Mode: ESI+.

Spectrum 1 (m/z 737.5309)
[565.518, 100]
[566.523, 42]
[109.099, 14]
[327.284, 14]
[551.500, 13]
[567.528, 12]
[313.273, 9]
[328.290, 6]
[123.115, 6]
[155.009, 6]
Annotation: C39H78O10P+; most likely C39H77O10P as [M+H]+. No structure assigned. Observed at 3.0 min.
Peak assignments: m/z 123.115 C9H15+; m/z 155.009 C3H8O5P+; m/z 313.273 C19H37O3+; m/z 565.518 C36H69O4+

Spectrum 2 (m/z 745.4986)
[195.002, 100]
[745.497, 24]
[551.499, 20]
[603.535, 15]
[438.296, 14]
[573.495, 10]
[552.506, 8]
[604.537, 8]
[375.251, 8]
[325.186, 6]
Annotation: Best ion formula, uncertain: C38H75NaO10P+. Observed at 6.9 min.
Peak assignments: m/z 195.002 C3H9NaO6P+; m/z 573.495 C34H70O4P+; m/z 603.535 C37H72NaO4+; m/z 745.497 precursor

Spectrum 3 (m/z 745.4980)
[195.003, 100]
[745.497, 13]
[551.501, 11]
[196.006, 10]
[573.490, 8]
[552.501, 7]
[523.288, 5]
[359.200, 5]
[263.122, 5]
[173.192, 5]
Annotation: C38H75NaO10P+; most likely C38H75O10P as [M+Na]+. No structure assigned. Observed at 6.9 min.
Peak assignments: m/z 173.192 C11H25O+; m/z 195.003 C3H9NaO6P+; m/z 745.497 precursor

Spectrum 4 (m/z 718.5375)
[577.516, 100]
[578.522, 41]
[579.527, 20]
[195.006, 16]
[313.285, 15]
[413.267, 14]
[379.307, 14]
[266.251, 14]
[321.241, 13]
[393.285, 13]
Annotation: PE 34:1, C39H76NO8P, [M+H]+; phosphatidylethanolamine by its class-specific fragments. Only the total of carbons and double bonds is known. Observed at 7.0 min.
Peak assignments: m/z 266.251 C17H32NO+; m/z 321.241 C20H33O3+; m/z 413.267 C19H42O7P+; m/z 577.516 C37H69O4+

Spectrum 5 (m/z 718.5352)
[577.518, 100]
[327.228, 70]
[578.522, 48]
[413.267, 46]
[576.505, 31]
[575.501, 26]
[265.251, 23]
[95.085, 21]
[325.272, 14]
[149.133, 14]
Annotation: Lipid: PE 34:1 (C39H76NO8P, [M+H]+). Sum composition; the individual chains are not resolved. Observed at 11.0 min.
Peak assignments: m/z 95.085 C7H11+; m/z 149.133 C11H17+; m/z 265.251 C18H33O+; m/z 325.272 C20H37O3+; m/z 327.228 C15H36O5P+; m/z 413.267 C19H42O7P+; m/z 577.518 C37H69O4+

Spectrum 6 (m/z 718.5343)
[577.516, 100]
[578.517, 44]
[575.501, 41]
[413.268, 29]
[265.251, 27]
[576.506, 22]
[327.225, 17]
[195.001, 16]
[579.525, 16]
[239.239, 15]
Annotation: Level 3: PE 34:1 | C39H76NO8P | [M+H]+. Observed at 11.0 min.
Peak assignments: m/z 239.239 C16H31O+; m/z 265.251 C18H33O+; m/z 413.268 C19H42O7P+; m/z 576.506 C33H71NO4P+; m/z 577.516 C37H69O4+

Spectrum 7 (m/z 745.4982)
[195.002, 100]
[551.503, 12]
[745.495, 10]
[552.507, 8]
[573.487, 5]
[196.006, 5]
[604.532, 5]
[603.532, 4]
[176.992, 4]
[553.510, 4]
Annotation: C38H75NaO10P+; most likely C38H75O10P as [M+Na]+. No structure assigned. Observed at 14.8 min.
Peak assignments: m/z 195.002 C3H9NaO6P+; m/z 603.532 C37H72NaO4+; m/z 745.495 precursor

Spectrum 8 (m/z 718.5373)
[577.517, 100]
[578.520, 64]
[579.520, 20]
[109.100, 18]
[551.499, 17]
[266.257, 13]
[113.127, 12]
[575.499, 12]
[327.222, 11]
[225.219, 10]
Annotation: The ion is C39H77NO8P+. Observed at 14.8 min.
Peak assignments: m/z 109.100 C8H13+; m/z 225.219 C15H29O+; m/z 577.517 C37H69O4+

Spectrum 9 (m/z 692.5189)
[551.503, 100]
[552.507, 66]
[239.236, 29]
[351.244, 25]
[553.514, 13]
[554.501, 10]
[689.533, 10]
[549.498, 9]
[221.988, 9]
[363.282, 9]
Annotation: [M+H]+ of PE 32:0, C37H74NO8P (rule-based lipid annotation). Observed at 14.9 min.
Peak assignments: m/z 239.236 C16H31O+; m/z 549.498 C32H70O4P+; m/z 551.503 C35H67O4+

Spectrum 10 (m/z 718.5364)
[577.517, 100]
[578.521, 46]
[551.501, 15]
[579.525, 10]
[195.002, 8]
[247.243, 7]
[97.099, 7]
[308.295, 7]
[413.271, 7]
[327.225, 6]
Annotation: Level 3: PE 34:1 | C39H76NO8P | [M+H]+. Observed at 14.9 min.
Peak assignments: m/z 247.243 C18H31+; m/z 308.295 C20H38NO+; m/z 577.517 C37H69O4+

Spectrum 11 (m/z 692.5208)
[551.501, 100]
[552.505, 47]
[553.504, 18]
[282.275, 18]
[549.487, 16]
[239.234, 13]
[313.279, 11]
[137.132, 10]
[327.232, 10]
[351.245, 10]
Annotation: The ion is C37H75NO8P+. Likely class: Glycerophospholipids. Observed at 14.9 min.
Peak assignments: m/z 137.132 C10H17+; m/z 549.487 C35H65O4+; m/z 551.501 C35H67O4+

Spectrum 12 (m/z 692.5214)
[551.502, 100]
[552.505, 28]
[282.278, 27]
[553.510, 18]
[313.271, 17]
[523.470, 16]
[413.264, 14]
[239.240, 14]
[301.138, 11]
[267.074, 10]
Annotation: PE 32:0, C37H74NO8P, [M+H]+; phosphatidylethanolamine by its class-specific fragments. Sum composition; the individual chains are not resolved. Observed at 15.0 min.
Peak assignments: m/z 282.278 C18H36NO+; m/z 313.271 C19H37O3+; m/z 413.264 C19H42O7P+; m/z 551.502 C35H67O4+

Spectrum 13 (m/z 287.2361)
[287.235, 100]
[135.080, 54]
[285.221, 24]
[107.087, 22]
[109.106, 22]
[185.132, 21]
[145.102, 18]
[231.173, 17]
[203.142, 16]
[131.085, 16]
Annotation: The ion is C20H31O+. Observed at 15.1 min.
Peak assignments: m/z 107.087 C8H11+; m/z 131.085 C10H11+; m/z 135.080 C9H11O+; m/z 145.102 C11H13+; m/z 185.132 C14H17+; m/z 203.142 C14H19O+; m/z 231.173 C16H23O+; m/z 287.235 precursor

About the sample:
Mass spectrometer: maXis
This injection: run type: blank
Dataset: Cave Bacteria Metabolic Profiling
